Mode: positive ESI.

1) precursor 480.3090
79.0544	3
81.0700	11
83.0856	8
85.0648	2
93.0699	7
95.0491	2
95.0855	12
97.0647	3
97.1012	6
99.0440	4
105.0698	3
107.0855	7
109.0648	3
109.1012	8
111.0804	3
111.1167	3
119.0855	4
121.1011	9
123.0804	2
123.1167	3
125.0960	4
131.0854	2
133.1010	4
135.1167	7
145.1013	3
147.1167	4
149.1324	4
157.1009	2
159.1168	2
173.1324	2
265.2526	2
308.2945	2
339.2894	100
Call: [M+H]+ of LPE 18:1, C23H46NO7P (rule-based lipid annotation). The chain is known only by its carbons and double bonds. tR 615 s.
Peaks:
  m/z 81.0700 C6H9+
  m/z 83.0856 C6H11+
  m/z 93.0699 C7H9+
  m/z 95.0855 C7H11+
  m/z 97.1012 C7H13+
  m/z 107.0855 C8H11+
  m/z 109.1012 C8H13+
  m/z 135.1167 C10H15+
  m/z 339.2894 C21H39O3+

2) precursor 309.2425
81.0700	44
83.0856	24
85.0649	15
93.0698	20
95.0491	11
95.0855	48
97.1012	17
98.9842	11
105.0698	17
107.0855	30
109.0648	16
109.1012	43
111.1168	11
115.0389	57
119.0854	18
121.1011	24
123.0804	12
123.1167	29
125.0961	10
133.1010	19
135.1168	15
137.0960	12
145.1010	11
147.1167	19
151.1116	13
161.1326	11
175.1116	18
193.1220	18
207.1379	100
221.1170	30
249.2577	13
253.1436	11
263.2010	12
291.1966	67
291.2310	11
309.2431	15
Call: Composition C19H33O3+; not identified further. Confidence 1.00. tR 615 s.
Peaks:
  m/z 81.0700 C6H9+
  m/z 83.0856 C6H11+
  m/z 85.0649 C5H9O+
  m/z 93.0698 C7H9+
  m/z 95.0491 C6H7O+
  m/z 95.0855 C7H11+
  m/z 97.1012 C7H13+
  m/z 105.0698 C8H9+
  m/z 107.0855 C8H11+
  m/z 109.0648 C7H9O+
  m/z 109.1012 C8H13+
  m/z 111.1168 C8H15+
  m/z 115.0389 C5H7O3+
  m/z 119.0854 C9H11+
  m/z 123.0804 C8H11O+
  m/z 123.1167 C9H15+
  m/z 125.0961 C8H13O+
  m/z 135.1168 C10H15+
  m/z 137.0960 C9H13O+
  m/z 145.1010 C11H13+
  m/z 147.1167 C11H15+
  m/z 151.1116 C10H15O+
  m/z 161.1326 C12H17+
  m/z 193.1220 C12H17O2+
  m/z 207.1379 C13H19O2+
  m/z 263.2010 C17H27O2+
  m/z 291.2310 C19H31O2+
  m/z 309.2431 C19H33O3+ precursor

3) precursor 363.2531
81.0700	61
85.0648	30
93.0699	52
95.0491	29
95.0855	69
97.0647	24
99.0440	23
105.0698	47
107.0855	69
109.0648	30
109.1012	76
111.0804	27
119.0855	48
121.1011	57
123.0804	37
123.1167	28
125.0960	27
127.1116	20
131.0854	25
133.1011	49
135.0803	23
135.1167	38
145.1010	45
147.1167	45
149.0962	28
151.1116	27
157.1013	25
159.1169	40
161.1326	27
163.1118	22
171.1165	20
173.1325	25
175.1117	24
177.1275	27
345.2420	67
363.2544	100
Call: Composition C22H35O4+; not identified further. Confidence 0.93. tR 616 s.
Peaks:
  m/z 81.0700 C6H9+
  m/z 85.0648 C5H9O+
  m/z 93.0699 C7H9+
  m/z 95.0491 C6H7O+
  m/z 95.0855 C7H11+
  m/z 97.0647 C6H9O+
  m/z 99.0440 C5H7O2+
  m/z 105.0698 C8H9+
  m/z 107.0855 C8H11+
  m/z 109.0648 C7H9O+
  m/z 109.1012 C8H13+
  m/z 111.0804 C7H11O+
  m/z 119.0855 C9H11+
  m/z 123.0804 C8H11O+
  m/z 123.1167 C9H15+
  m/z 125.0960 C8H13O+
  m/z 127.1116 C8H15O+
  m/z 131.0854 C10H11+
  m/z 135.0803 C9H11O+
  m/z 135.1167 C10H15+
  m/z 145.1010 C11H13+
  m/z 147.1167 C11H15+
  m/z 149.0962 C10H13O+
  m/z 151.1116 C10H15O+
  m/z 157.1013 C12H13+
  m/z 159.1169 C12H15+
  m/z 161.1326 C12H17+
  m/z 163.1118 C11H15O+
  m/z 171.1165 C13H15+
  m/z 173.1325 C13H17+
  m/z 175.1117 C12H15O+
  m/z 177.1275 C12H17O+
  m/z 345.2420 C22H33O3+
  m/z 363.2544 C22H35O4+ precursor

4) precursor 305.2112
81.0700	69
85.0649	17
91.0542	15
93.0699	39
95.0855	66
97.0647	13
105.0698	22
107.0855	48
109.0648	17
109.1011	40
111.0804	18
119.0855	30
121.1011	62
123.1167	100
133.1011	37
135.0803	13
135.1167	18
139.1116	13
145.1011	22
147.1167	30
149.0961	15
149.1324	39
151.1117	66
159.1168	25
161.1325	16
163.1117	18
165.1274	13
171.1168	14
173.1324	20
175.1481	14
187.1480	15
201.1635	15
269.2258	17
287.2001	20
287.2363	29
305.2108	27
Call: Composition C19H29O3+; not identified further. Confidence 1.00. tR 616 s.
Peaks:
  m/z 81.0700 C6H9+
  m/z 85.0649 C5H9O+
  m/z 91.0542 C7H7+
  m/z 93.0699 C7H9+
  m/z 95.0855 C7H11+
  m/z 97.0647 C6H9O+
  m/z 105.0698 C8H9+
  m/z 107.0855 C8H11+
  m/z 109.0648 C7H9O+
  m/z 109.1011 C8H13+
  m/z 111.0804 C7H11O+
  m/z 119.0855 C9H11+
  m/z 123.1167 C9H15+
  m/z 135.0803 C9H11O+
  m/z 135.1167 C10H15+
  m/z 139.1116 C9H15O+
  m/z 145.1011 C11H13+
  m/z 147.1167 C11H15+
  m/z 149.0961 C10H13O+
  m/z 149.1324 C11H17+
  m/z 151.1117 C10H15O+
  m/z 159.1168 C12H15+
  m/z 161.1325 C12H17+
  m/z 163.1117 C11H15O+
  m/z 165.1274 C11H17O+
  m/z 171.1168 C13H15+
  m/z 173.1324 C13H17+
  m/z 175.1481 C13H19+
  m/z 187.1480 C14H19+
  m/z 201.1635 C15H21+
  m/z 287.2001 C19H27O2+
  m/z 305.2108 C19H29O3+ precursor

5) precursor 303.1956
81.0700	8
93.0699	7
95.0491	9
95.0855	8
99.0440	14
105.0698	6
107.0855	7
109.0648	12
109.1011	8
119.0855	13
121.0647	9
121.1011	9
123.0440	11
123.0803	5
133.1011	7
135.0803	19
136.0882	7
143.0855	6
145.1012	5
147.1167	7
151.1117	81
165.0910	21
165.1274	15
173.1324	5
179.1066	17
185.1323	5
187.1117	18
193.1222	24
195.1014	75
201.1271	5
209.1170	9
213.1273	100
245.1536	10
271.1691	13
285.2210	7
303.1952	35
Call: Composition C19H27O3+; not identified further. Confidence 0.99. tR 617 s.
Peaks:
  m/z 81.0700 C6H9+
  m/z 93.0699 C7H9+
  m/z 95.0491 C6H7O+
  m/z 95.0855 C7H11+
  m/z 99.0440 C5H7O2+
  m/z 105.0698 C8H9+
  m/z 107.0855 C8H11+
  m/z 109.0648 C7H9O+
  m/z 109.1011 C8H13+
  m/z 119.0855 C9H11+
  m/z 121.0647 C8H9O+
  m/z 123.0440 C7H7O2+
  m/z 123.0803 C8H11O+
  m/z 135.0803 C9H11O+
  m/z 143.0855 C11H11+
  m/z 145.1012 C11H13+
  m/z 147.1167 C11H15+
  m/z 151.1117 C10H15O+
  m/z 165.0910 C10H13O2+
  m/z 165.1274 C11H17O+
  m/z 173.1324 C13H17+
  m/z 179.1066 C11H15O2+
  m/z 185.1323 C14H17+
  m/z 187.1117 C13H15O+
  m/z 193.1222 C12H17O2+
  m/z 195.1014 C11H15O3+
  m/z 201.1271 C14H17O+
  m/z 209.1170 C12H17O3+
  m/z 213.1273 C15H17O+
  m/z 245.1536 C16H21O2+
  m/z 271.1691 C18H23O2+
  m/z 303.1952 C19H27O3+ precursor

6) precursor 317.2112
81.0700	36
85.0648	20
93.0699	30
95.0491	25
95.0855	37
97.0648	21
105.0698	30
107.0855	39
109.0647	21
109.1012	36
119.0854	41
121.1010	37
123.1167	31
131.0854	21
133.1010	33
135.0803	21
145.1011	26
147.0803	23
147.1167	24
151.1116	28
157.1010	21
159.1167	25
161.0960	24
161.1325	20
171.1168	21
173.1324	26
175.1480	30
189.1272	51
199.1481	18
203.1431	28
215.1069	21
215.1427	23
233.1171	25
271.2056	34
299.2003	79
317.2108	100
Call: Composition C20H29O3+; not identified further. Confidence 1.00. tR 618 s.
Peaks:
  m/z 81.0700 C6H9+
  m/z 85.0648 C5H9O+
  m/z 93.0699 C7H9+
  m/z 95.0491 C6H7O+
  m/z 95.0855 C7H11+
  m/z 97.0648 C6H9O+
  m/z 105.0698 C8H9+
  m/z 107.0855 C8H11+
  m/z 109.0647 C7H9O+
  m/z 109.1012 C8H13+
  m/z 119.0854 C9H11+
  m/z 123.1167 C9H15+
  m/z 131.0854 C10H11+
  m/z 135.0803 C9H11O+
  m/z 145.1011 C11H13+
  m/z 147.0803 C10H11O+
  m/z 147.1167 C11H15+
  m/z 151.1116 C10H15O+
  m/z 157.1010 C12H13+
  m/z 159.1167 C12H15+
  m/z 161.0960 C11H13O+
  m/z 161.1325 C12H17+
  m/z 171.1168 C13H15+
  m/z 173.1324 C13H17+
  m/z 175.1480 C13H19+
  m/z 189.1272 C13H17O+
  m/z 199.1481 C15H19+
  m/z 203.1431 C14H19O+
  m/z 215.1069 C14H15O2+
  m/z 215.1427 C15H19O+
  m/z 233.1171 C14H17O3+
  m/z 271.2056 C19H27O+
  m/z 299.2003 C20H27O2+
  m/z 317.2108 C20H29O3+ precursor

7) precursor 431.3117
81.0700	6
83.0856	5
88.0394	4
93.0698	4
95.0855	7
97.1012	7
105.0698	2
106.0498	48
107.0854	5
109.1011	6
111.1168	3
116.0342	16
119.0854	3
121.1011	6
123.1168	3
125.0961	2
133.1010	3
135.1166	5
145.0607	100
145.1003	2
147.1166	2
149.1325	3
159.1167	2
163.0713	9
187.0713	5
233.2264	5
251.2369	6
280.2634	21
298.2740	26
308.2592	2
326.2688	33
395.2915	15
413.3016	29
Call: C22H43N2O6+; most likely C22H42N2O6 as [M+H]+. No structure assigned. Class: Carboxylic acids and derivatives. Confidence 0.98. tR 618 s.
Candidates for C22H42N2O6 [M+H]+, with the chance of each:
  N-3-hydroxy-13-methyl-hexadecanoyl glycyl-serine, CC(C)CCCCCCCCCCCC(O)CC(=O)NCC(=O)NC(CO)C(=O)O 30%
  CCCCCCCCCCCCCCC(O)CC(=O)NCC(=O)NC(CO)C(=O)O (in silico) 3%
  CCCC(C)CCCCCCCCCC(O)CC(=O)NCC(=O)NC(CO)C(=O)O 3%
  none of these 64%
Peaks:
  m/z 81.0700 C6H9+
  m/z 83.0856 C6H11+
  m/z 88.0394 C3H6NO2+
  m/z 93.0698 C7H9+
  m/z 95.0855 C7H11+
  m/z 97.1012 C7H13+
  m/z 106.0498 C3H8NO3+
  m/z 107.0854 C8H11+
  m/z 109.1011 C8H13+
  m/z 116.0342 C4H6NO3+
  m/z 135.1166 C10H15+
  m/z 145.0607 C5H9N2O3+
  m/z 163.0713 C5H11N2O4+
  m/z 187.0713 C7H11N2O4+
  m/z 233.2264 C17H29+
  m/z 251.2369 C17H31O+
  m/z 280.2634 C18H34NO+
  m/z 298.2740 C18H36NO2+
  m/z 326.2688 C19H36NO3+
  m/z 395.2915 C22H39N2O4+
  m/z 413.3016 C22H41N2O5+

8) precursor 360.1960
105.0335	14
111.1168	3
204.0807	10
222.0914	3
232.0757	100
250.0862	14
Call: Composition C24H26NO2+; not identified further. Confidence 1.00. tR 619 s.
Candidates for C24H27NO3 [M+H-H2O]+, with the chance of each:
  5-Hydroxy-Octocrylen, CCC(CCC(C)O)COC(=O)C(C#N)=C(c1ccccc1)c1ccccc1 30%
  none of these 70%
Peaks:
  m/z 105.0335 C7H5O+
  m/z 204.0807 C15H10N+
  m/z 232.0757 C16H10NO+
  m/z 250.0862 C16H12NO2+

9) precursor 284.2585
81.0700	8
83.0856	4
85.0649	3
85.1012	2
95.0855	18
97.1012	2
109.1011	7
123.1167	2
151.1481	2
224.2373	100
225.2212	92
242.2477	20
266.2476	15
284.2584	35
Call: C17H34NO2+; most likely C17H33NO2 as [M+H]+. No structure assigned. Confidence 0.95. tR 620 s.
Candidates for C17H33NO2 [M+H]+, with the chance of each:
  CCCCCCCCCCCC(=O)CCCNC(C)=O (in silico) 16%
  none of these 84%
Peaks:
  m/z 81.0700 C6H9+
  m/z 83.0856 C6H11+
  m/z 95.0855 C7H11+
  m/z 109.1011 C8H13+
  m/z 224.2373 C15H30N+
  m/z 225.2212 C15H29O+
  m/z 242.2477 C15H32NO+
  m/z 266.2476 C17H32NO+
  m/z 284.2584 C17H34NO2+ precursor

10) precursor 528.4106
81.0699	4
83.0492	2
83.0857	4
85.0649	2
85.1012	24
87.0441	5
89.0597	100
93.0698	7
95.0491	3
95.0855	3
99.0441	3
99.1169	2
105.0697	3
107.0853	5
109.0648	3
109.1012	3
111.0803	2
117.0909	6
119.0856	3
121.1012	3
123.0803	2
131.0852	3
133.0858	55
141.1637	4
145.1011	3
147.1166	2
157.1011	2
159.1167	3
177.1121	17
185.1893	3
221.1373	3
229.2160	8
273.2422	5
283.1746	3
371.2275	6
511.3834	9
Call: C26H58NO9+; most likely C26H54O9 as [M+NH4]+. No structure assigned. Confidence 0.99. tR 620 s.
Candidates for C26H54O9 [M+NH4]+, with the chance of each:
  CCCCCCCCCCOCCOCCOCCOCCOCCOCCOCCOCCO 46%
  CC(C)CCCCCCCOCCOCCOCCOCCOCCOCCOCCOCCO 5%
  none of these 49%
Peaks:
  m/z 81.0699 C6H9+
  m/z 85.1012 C6H13+
  m/z 87.0441 C4H7O2+
  m/z 89.0597 C4H9O2+
  m/z 93.0698 C7H9+
  m/z 107.0853 C8H11+
  m/z 117.0909 C6H13O2+
  m/z 177.1121 C8H17O4+
  m/z 229.2160 C14H29O2+
  m/z 273.2422 C16H33O3+
  m/z 371.2275 C16H35O9+
  m/z 511.3834 C26H55O9+

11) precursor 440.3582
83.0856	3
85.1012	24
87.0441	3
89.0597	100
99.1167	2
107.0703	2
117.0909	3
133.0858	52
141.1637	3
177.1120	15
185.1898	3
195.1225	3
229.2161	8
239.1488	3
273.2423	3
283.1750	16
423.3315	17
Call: C22H50NO7+; most likely C22H46O7 as [M+NH4]+. No structure assigned. Class: Organooxygen compounds. Confidence 1.00. tR 621 s.
Candidates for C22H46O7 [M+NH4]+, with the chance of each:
  CCCCCCCCCCOCCOCCOCCOCCOCCOCCO 45%
  CC(C)CCCCCCCOCCOCCOCCOCCOCCOCCO 6%
  none of these 49%
Peaks:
  m/z 85.1012 C6H13+
  m/z 89.0597 C4H9O2+
  m/z 177.1120 C8H17O4+
  m/z 229.2161 C14H29O2+
  m/z 283.1750 C12H27O7+
  m/z 423.3315 C22H47O7+

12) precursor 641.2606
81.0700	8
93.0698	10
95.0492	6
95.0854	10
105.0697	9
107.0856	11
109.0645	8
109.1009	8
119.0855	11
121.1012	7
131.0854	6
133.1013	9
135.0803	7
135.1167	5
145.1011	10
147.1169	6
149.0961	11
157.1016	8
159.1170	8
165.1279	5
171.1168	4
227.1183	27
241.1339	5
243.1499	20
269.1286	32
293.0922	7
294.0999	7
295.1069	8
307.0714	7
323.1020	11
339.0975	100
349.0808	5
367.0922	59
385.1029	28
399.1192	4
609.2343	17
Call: C35H37N4O8+; most likely C35H36N4O8 as [M+H]+. No structure assigned. Confidence 0.99. tR 621 s.
Peaks:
  m/z 81.0700 C6H9+
  m/z 93.0698 C7H9+
  m/z 95.0492 C6H7O+
  m/z 95.0854 C7H11+
  m/z 105.0697 C8H9+
  m/z 107.0856 C8H11+
  m/z 109.0645 C7H9O+
  m/z 109.1009 C8H13+
  m/z 119.0855 C9H11+
  m/z 131.0854 C10H11+
  m/z 135.0803 C9H11O+
  m/z 135.1167 C10H15+
  m/z 145.1011 C11H13+
  m/z 147.1169 C11H15+
  m/z 149.0961 C10H13O+
  m/z 157.1016 C12H13+
  m/z 159.1170 C12H15+
  m/z 165.1279 C11H17O+
  m/z 171.1168 C13H15+
  m/z 227.1183 C14H15N2O+
  m/z 241.1339 C15H17N2O+
  m/z 243.1499 C15H19N2O+
  m/z 269.1286 C16H17N2O2+
  m/z 293.0922 C17H13N2O3+
  m/z 295.1069 C17H15N2O3+
  m/z 307.0714 C17H11N2O4+
  m/z 323.1020 C18H15N2O4+
  m/z 339.0975 C18H15N2O5+
  m/z 349.0808 C19H13N2O5+
  m/z 367.0922 C19H15N2O6+
  m/z 385.1029 C19H17N2O7+
  m/z 399.1192 C20H19N2O7+
  m/z 609.2343 C34H33N4O7+

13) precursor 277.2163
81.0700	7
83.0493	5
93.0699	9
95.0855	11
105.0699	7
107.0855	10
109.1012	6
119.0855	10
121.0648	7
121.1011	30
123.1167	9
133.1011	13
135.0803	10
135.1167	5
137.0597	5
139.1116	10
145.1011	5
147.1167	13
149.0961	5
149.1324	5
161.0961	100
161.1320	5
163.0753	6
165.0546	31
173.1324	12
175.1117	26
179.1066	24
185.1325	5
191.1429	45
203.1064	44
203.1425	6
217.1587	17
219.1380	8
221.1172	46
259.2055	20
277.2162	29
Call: Composition C18H29O2+; not identified further. May be an in-source fragment. Confidence 1.00. tR 622 s.
Peaks:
  m/z 81.0700 C6H9+
  m/z 83.0493 C5H7O+
  m/z 93.0699 C7H9+
  m/z 95.0855 C7H11+
  m/z 105.0699 C8H9+
  m/z 107.0855 C8H11+
  m/z 109.1012 C8H13+
  m/z 119.0855 C9H11+
  m/z 121.0648 C8H9O+
  m/z 123.1167 C9H15+
  m/z 135.0803 C9H11O+
  m/z 135.1167 C10H15+
  m/z 137.0597 C8H9O2+
  m/z 139.1116 C9H15O+
  m/z 145.1011 C11H13+
  m/z 147.1167 C11H15+
  m/z 149.0961 C10H13O+
  m/z 149.1324 C11H17+
  m/z 161.0961 C11H13O+
  m/z 161.1320 C12H17+
  m/z 163.0753 C10H11O2+
  m/z 173.1324 C13H17+
  m/z 175.1117 C12H15O+
  m/z 179.1066 C11H15O2+
  m/z 191.1429 C13H19O+
  m/z 203.1425 C14H19O+
  m/z 217.1587 C15H21O+
  m/z 219.1380 C14H19O2+
  m/z 259.2055 C18H27O+
  m/z 277.2162 C18H29O2+ precursor

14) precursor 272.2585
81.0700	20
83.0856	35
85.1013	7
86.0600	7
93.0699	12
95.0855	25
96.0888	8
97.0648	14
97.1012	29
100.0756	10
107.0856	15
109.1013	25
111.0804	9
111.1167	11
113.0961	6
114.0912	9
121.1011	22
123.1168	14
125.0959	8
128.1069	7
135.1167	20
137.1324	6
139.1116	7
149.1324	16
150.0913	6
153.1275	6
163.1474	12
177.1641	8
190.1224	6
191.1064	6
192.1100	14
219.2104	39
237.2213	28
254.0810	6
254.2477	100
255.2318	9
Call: Composition C16H34NO2+; not identified further. Confidence 0.99. tR 622 s.
Peaks:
  m/z 81.0700 C6H9+
  m/z 83.0856 C6H11+
  m/z 85.1013 C6H13+
  m/z 93.0699 C7H9+
  m/z 95.0855 C7H11+
  m/z 97.0648 C6H9O+
  m/z 97.1012 C7H13+
  m/z 107.0856 C8H11+
  m/z 109.1013 C8H13+
  m/z 111.0804 C7H11O+
  m/z 111.1167 C8H15+
  m/z 113.0961 C7H13O+
  m/z 123.1168 C9H15+
  m/z 125.0959 C8H13O+
  m/z 135.1167 C10H15+
  m/z 137.1324 C10H17+
  m/z 139.1116 C9H15O+
  m/z 149.1324 C11H17+
  m/z 177.1641 C13H21+
  m/z 219.2104 C16H27+
  m/z 237.2213 C16H29O+
  m/z 254.2477 C16H32NO+
  m/z 255.2318 C16H31O2+

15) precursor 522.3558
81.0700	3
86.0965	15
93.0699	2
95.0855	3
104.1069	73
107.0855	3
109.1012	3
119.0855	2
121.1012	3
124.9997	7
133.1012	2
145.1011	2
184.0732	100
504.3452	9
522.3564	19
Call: lysophosphatidylcholine; LPC 18:1; C26H52NO7P; [M+H]+. tR 622 s.
Peaks:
  m/z 86.0965 C5H12N+
  m/z 104.1069 C5H14NO+
  m/z 124.9997 C2H6O4P+
  m/z 184.0732 C5H15NO4P+
  m/z 504.3452 C26H51NO6P+
  m/z 522.3564 C26H53NO7P+ precursor

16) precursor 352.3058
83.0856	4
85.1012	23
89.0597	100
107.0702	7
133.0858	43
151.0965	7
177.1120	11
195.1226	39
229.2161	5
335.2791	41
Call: C18H42NO5+; most likely C18H38O5 as [M+NH4]+. No structure assigned. Confidence 0.99. tR 623 s.
Candidates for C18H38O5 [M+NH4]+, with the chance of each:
  2-[2-[2-(2-decoxyethoxy)ethoxy]ethoxy]ethanol, CCCCCCCCCCOCCOCCOCCOCCO 37%
  2-[2-[2-[2-(8-methylnonoxy)ethoxy]ethoxy]ethoxy]ethanol, CC(C)CCCCCCCOCCOCCOCCOCCO 5%
  none of these 58%
Peaks:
  m/z 85.1012 C6H13+
  m/z 107.0702 C4H11O3+
  m/z 151.0965 C6H15O4+
  m/z 195.1226 C8H19O5+
  m/z 335.2791 C18H39O5+

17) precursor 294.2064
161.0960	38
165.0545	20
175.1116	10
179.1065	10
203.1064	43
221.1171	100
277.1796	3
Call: Composition C17H28NO3+; not identified further. Class: Benzene and substituted derivatives. Confidence 1.00. tR 623 s.
Peaks:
  m/z 161.0960 C11H13O+
  m/z 165.0545 C9H9O3+
  m/z 175.1116 C12H15O+
  m/z 179.1065 C11H15O2+
  m/z 221.1171 C13H17O3+

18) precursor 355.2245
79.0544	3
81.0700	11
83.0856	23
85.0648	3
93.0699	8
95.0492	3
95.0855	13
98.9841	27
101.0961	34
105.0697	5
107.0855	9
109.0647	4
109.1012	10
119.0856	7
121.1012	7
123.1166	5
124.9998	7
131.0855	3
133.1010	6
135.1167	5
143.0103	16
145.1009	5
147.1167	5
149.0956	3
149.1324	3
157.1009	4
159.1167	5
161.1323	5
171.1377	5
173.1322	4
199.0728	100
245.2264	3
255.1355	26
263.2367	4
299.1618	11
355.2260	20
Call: C16H36O6P+; most likely C16H35O6P as [M+H]+. No structure assigned. Confidence 0.96. tR 623 s.
Candidates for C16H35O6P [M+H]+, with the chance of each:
  CCCCOCCOP(=O)(OCCCC)OCCOCCCC (in silico) 22%
  none of these 78%
Peaks:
  m/z 81.0700 C6H9+
  m/z 83.0856 C6H11+
  m/z 93.0699 C7H9+
  m/z 95.0855 C7H11+
  m/z 98.9841 H4O4P+
  m/z 101.0961 C6H13O+
  m/z 105.0697 C8H9+
  m/z 107.0855 C8H11+
  m/z 109.0647 C7H9O+
  m/z 109.1012 C8H13+
  m/z 119.0856 C9H11+
  m/z 123.1166 C9H15+
  m/z 124.9998 C2H6O4P+
  m/z 135.1167 C10H15+
  m/z 143.0103 C2H8O5P+
  m/z 145.1009 C11H13+
  m/z 147.1167 C11H15+
  m/z 159.1167 C12H15+
  m/z 161.1323 C12H17+
  m/z 171.1377 C10H19O2+
  m/z 199.0728 C6H16O5P+
  m/z 255.1355 C10H24O5P+
  m/z 299.1618 C12H28O6P+
  m/z 355.2260 C16H36O6P+ precursor

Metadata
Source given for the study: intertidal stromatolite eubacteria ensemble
MS platform: Q Exactive
Extract: methanol (100%)
Material: pool water (dissolved organic matter)
Site: S10
Method: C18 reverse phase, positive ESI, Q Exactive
Setting: stromatolite barrage pool
Dataset: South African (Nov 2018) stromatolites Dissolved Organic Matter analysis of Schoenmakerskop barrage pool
